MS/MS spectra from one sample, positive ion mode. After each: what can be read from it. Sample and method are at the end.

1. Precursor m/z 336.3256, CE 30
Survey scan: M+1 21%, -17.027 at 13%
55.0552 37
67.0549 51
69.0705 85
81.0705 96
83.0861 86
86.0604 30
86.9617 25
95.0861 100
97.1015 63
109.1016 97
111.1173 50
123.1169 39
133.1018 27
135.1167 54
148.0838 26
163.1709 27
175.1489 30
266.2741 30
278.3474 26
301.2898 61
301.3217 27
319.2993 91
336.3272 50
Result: Ion formula C22H42NO+; adduct and structure open. Estimated probability 0.96. Observed at 2.1 min.
Fragment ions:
- 55.0552 = C4H7+
- 67.0549 = C5H7+
- 69.0705 = C5H9+
- 81.0705 = C6H9+
- 83.0861 = C6H11+
- 86.0604 = C4H8NO+
- 95.0861 = C7H11+
- 97.1015 = C7H13+
- 109.1016 = C8H13+
- 111.1173 = C8H15+
- 123.1169 = C9H15+
- 133.1018 = C10H13+
- 135.1167 = C10H15+
- 175.1489 = C13H19+
- 301.2898 = C22H37+ (loss of H2O + NH3)
- 319.2993 = C22H39O+ (loss of NH3)
- 336.3272 = C22H42NO+ (precursor)

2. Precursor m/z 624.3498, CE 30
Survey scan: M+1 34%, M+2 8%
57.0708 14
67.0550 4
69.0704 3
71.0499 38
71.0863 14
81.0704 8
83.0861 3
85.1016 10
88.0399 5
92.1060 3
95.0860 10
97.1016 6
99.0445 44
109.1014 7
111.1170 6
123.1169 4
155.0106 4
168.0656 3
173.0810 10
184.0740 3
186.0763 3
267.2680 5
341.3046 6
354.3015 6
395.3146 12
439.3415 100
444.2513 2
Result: Ion formula C29H55NO11P+; adduct and structure open. Likely class: Glycerophospholipids. Estimated probability 0.98. Observed at 1.8 min.
Fragment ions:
- 57.0708 = C4H9+
- 71.0499 = C4H7O+
- 71.0863 = C5H11+
- 81.0704 = C6H9+
- 85.1016 = C6H13+
- 88.0399 = C3H6NO2+
- 95.0860 = C7H11+
- 97.1016 = C7H13+
- 99.0445 = C5H7O2+
- 109.1014 = C8H13+
- 111.1170 = C8H15+
- 123.1169 = C9H15+
- 173.0810 = C8H13O4+
- 267.2680 = C18H35O+
- 341.3046 = C21H41O3+
- 354.3015 = C21H40NO3+
- 439.3415 = C26H47O5+

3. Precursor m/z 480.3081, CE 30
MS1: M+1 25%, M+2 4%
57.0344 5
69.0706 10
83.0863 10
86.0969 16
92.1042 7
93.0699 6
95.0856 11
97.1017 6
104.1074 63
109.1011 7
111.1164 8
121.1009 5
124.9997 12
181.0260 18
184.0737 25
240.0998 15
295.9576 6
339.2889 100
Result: Ion formula C23H47NO7P+; adduct and structure open. Likely class: Glycerophospholipids. Estimated probability 1.00. Observed at 1.8 min.
Fragment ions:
- 57.0344 = C3H5O+
- 69.0706 = C5H9+
- 83.0863 = C6H11+
- 86.0969 = C5H12N+
- 93.0699 = C7H9+
- 95.0856 = C7H11+
- 97.1017 = C7H13+
- 104.1074 = C5H14NO+
- 109.1011 = C8H13+
- 111.1164 = C8H15+
- 121.1009 = C9H13+
- 124.9997 = C2H6O4P+
- 181.0260 = C5H10O5P+
- 184.0737 = C5H15NO4P+
- 240.0998 = C8H19NO5P+
- 339.2889 = C21H39O3+

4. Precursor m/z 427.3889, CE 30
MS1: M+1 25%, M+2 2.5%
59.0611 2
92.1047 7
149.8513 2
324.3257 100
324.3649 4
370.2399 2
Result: Ion formula C25H51N2O3+; adduct and structure open. Estimated probability 0.96. Observed at 2.0 min.
Fragment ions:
- 324.3257 = C21H42NO+
Chance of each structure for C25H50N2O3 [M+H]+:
- carboxymethyl-dimethyl-[3-(octadecanoylamino)propyl]azanium, CCCCCCCCCCCCCCCCCC(=O)NCCC[N+](C)(C)CC(=O)[O-]: 0.12
- something else: 0.88

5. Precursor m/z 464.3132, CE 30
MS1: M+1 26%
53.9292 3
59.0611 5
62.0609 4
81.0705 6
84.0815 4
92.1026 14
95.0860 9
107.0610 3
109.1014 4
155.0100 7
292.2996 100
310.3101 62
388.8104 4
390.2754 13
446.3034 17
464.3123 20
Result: C23H46NO6P, [M+H]+: LPE O-18:2 or an isomer (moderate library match). (ether lysophosphatidylethanolamine). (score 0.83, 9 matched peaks). Observed at 2.0 min.
Fragment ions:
- 81.0705 = C6H9+
- 84.0815 = C5H10N+
- 95.0860 = C7H11+
- 109.1014 = C8H13+
- 155.0100 = C3H8O5P+
- 292.2996 = C20H38N+
- 310.3101 = C20H40NO+
- 464.3123 = C23H47NO6P+ (precursor)

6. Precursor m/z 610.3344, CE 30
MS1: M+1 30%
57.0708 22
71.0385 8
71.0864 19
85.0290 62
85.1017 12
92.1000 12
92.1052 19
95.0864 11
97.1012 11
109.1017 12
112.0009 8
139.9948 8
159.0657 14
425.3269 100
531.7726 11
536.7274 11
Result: Ion formula C28H53NO11P+; adduct and structure open. Estimated probability 0.98. Observed at 1.8 min.
Fragment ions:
- 57.0708 = C4H9+
- 71.0864 = C5H11+
- 85.0290 = C4H5O2+
- 85.1017 = C6H13+
- 95.0864 = C7H11+
- 97.1012 = C7H13+
- 109.1017 = C8H13+
- 159.0657 = C7H11O4+
- 425.3269 = C25H45O5+

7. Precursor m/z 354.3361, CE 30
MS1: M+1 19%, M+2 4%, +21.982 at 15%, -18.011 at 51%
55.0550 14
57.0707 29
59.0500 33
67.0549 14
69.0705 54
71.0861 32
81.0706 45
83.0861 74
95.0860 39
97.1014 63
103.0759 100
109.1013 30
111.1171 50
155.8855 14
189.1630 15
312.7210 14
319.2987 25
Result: Ion formula C22H44NO2+; adduct and structure open. Estimated probability 0.99. Observed at 2.0 min.
Fragment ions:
- 55.0550 = C4H7+
- 57.0707 = C4H9+
- 59.0500 = C3H7O+
- 67.0549 = C5H7+
- 69.0705 = C5H9+
- 71.0861 = C5H11+
- 81.0706 = C6H9+
- 83.0861 = C6H11+
- 95.0860 = C7H11+
- 97.1014 = C7H13+
- 103.0759 = C5H11O2+
- 109.1013 = C8H13+
- 111.1171 = C8H15+

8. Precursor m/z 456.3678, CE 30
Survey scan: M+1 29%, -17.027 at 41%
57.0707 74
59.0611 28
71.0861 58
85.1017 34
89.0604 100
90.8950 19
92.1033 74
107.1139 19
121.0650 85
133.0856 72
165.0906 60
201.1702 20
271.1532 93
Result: C26H50NO5+; most likely C26H46O5 as [M+NH4]+. No structure assigned. Estimated probability 0.92. Observed at 2.0 min.
Fragment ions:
- 57.0707 = C4H9+
- 71.0861 = C5H11+
- 85.1017 = C6H13+
- 121.0650 = C8H9O+
- 165.0906 = C10H13O2+

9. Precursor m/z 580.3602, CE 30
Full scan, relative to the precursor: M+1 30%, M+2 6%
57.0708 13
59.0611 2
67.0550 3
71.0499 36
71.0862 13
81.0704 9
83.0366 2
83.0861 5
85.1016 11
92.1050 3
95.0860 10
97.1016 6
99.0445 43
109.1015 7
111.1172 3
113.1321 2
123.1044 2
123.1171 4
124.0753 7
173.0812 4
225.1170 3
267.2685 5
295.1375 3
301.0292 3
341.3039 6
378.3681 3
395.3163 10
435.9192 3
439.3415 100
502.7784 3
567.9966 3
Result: Ion formula C28H55NO9P+; adduct and structure open. Likely class: Glycerophospholipids. Estimated probability 1.00. Observed at 2.0 min.
Fragment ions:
- 57.0708 = C4H9+
- 71.0499 = C4H7O+
- 71.0862 = C5H11+
- 81.0704 = C6H9+
- 83.0861 = C6H11+
- 85.1016 = C6H13+
- 95.0860 = C7H11+
- 97.1016 = C7H13+
- 99.0445 = C5H7O2+
- 109.1015 = C8H13+
- 124.0753 = C7H10NO+
- 267.2685 = C18H35O+
- 395.3163 = C24H43O4+
- 439.3415 = C26H47O5+

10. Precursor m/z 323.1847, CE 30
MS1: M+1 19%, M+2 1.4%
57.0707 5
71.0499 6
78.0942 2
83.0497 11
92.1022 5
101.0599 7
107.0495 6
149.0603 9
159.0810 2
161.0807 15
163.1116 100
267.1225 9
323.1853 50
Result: Best ion formula, uncertain: C18H27O5+. Estimated probability 0.60. Observed at 2.1 min.
Fragment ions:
- 57.0707 = C4H9+
- 71.0499 = C4H7O+
- 83.0497 = C5H7O+
- 101.0599 = C5H9O2+
- 107.0495 = C7H7O+
- 149.0603 = C9H9O2+
- 161.0807 = C7H13O4+
- 163.1116 = C11H15O+
- 267.1225 = C14H19O5+ (loss of C4H8)
- 323.1853 = C18H27O5+ (precursor)

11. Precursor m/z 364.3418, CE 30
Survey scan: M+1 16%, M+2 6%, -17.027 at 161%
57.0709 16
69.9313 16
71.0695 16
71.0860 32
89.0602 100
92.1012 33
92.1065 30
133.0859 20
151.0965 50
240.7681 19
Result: Ion formula C20H46NO4+; adduct and structure open. Another ion of the same compound would help confirm this. Estimated probability 0.98. Observed at 2.1 min.
Fragment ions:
- 57.0709 = C4H9+
- 71.0860 = C5H11+
- 151.0965 = C6H15O4+

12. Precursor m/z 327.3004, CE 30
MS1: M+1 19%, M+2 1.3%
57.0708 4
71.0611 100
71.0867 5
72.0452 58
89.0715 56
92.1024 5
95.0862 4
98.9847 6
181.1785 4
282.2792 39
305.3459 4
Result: C19H39N2O2+; most likely C19H38N2O2 as [M+H]+. No structure assigned. Estimated probability 0.94. Observed at 1.9 min.
Fragment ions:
- 57.0708 = C4H9+
- 71.0611 = C3H7N2+
- 71.0867 = C5H11+
- 72.0452 = C3H6NO+
- 89.0715 = C3H9N2O+
- 95.0862 = C7H11+
- 282.2792 = C18H36NO+ (loss of CH3NO)
Chance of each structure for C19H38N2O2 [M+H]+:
- CCCCCCCCCCCCCCCC(=O)NCCNC=O (in silico): 0.07
- N-(3-amino-3-oxopropyl)hexadecanamide, CCCCCCCCCCCCCCCC(=O)NCCC(N)=O: 0.04
- something else: 0.89

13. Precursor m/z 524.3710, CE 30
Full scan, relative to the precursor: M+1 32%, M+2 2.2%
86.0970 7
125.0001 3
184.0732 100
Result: Ion formula C26H55NO7P+; adduct and structure open. Estimated probability 1.00. Observed at 1.9 min.
Fragment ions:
- 86.0970 = C5H12N+
- 184.0732 = C5H15NO4P+

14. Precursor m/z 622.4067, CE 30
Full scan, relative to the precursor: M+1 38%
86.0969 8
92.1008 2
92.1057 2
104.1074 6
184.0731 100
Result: C31H61NO9P+; most likely C31H61NO9P as [M]+. No structure assigned. Likely class: Glycerophospholipids. Estimated probability 0.93. Observed at 2.0 min.
Fragment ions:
- 86.0969 = C5H12N+
- 104.1074 = C5H14NO+
- 184.0731 = C5H15NO4P+

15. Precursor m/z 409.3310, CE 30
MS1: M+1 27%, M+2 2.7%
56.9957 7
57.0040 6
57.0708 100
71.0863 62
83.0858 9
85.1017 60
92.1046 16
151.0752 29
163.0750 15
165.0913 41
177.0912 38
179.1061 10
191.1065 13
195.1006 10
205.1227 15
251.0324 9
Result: C25H45O4+; most likely C25H44O4 as [M+H]+. No structure assigned. Estimated probability 0.72. Observed at 1.8 min.
Fragment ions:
- 57.0708 = C4H9+
- 71.0863 = C5H11+
- 83.0858 = C6H11+
- 85.1017 = C6H13+
- 151.0752 = C9H11O2+
- 163.0750 = C10H11O2+
- 165.0913 = C10H13O2+
- 177.0912 = C11H13O2+
- 191.1065 = C12H15O2+
- 205.1227 = C13H17O2+

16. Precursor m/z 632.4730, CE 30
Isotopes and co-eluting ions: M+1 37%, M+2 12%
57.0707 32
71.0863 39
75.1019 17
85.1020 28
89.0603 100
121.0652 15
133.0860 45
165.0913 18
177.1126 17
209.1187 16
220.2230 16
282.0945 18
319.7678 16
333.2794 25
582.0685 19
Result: C34H66NO9+; most likely C34H62O9 as [M+NH4]+. No structure assigned. Estimated probability 0.93. Observed at 1.9 min.
Fragment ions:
- 57.0707 = C4H9+
- 71.0863 = C5H11+
- 85.1020 = C6H13+
- 121.0652 = C8H9O+
- 165.0913 = C10H13O2+
- 209.1187 = C12H17O3+
- 333.2794 = C22H37O2+

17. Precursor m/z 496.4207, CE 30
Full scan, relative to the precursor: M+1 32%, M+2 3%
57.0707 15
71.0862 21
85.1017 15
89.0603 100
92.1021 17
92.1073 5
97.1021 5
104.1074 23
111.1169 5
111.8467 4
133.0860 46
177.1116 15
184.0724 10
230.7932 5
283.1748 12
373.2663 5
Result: Ion formula C26H58NO7+; adduct and structure open. Estimated probability 0.99. Observed at 2.0 min.
Fragment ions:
- 57.0707 = C4H9+
- 71.0862 = C5H11+
- 85.1017 = C6H13+
- 97.1021 = C7H13+
- 111.1169 = C8H15+
- 283.1748 = C12H27O7+

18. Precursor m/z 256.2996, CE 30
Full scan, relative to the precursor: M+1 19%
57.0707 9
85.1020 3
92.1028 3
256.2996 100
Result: Ion formula C17H38N+; adduct and structure open. Likely class: Organonitrogen compounds. Estimated probability 1.00. Observed at 1.8 min.
Fragment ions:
- 57.0707 = C4H9+
- 85.1020 = C6H13+
- 256.2996 = C17H38N+ (precursor)

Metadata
Sample origin: Homo sapiens
Acquired on: Thermo Q Exactive Orbitrap
Material: cultured CD34+-derived reticulocytes
Method: lipidomics, positive mode
Extract: MeOH:MeCN:H2O (5:3:2)
Data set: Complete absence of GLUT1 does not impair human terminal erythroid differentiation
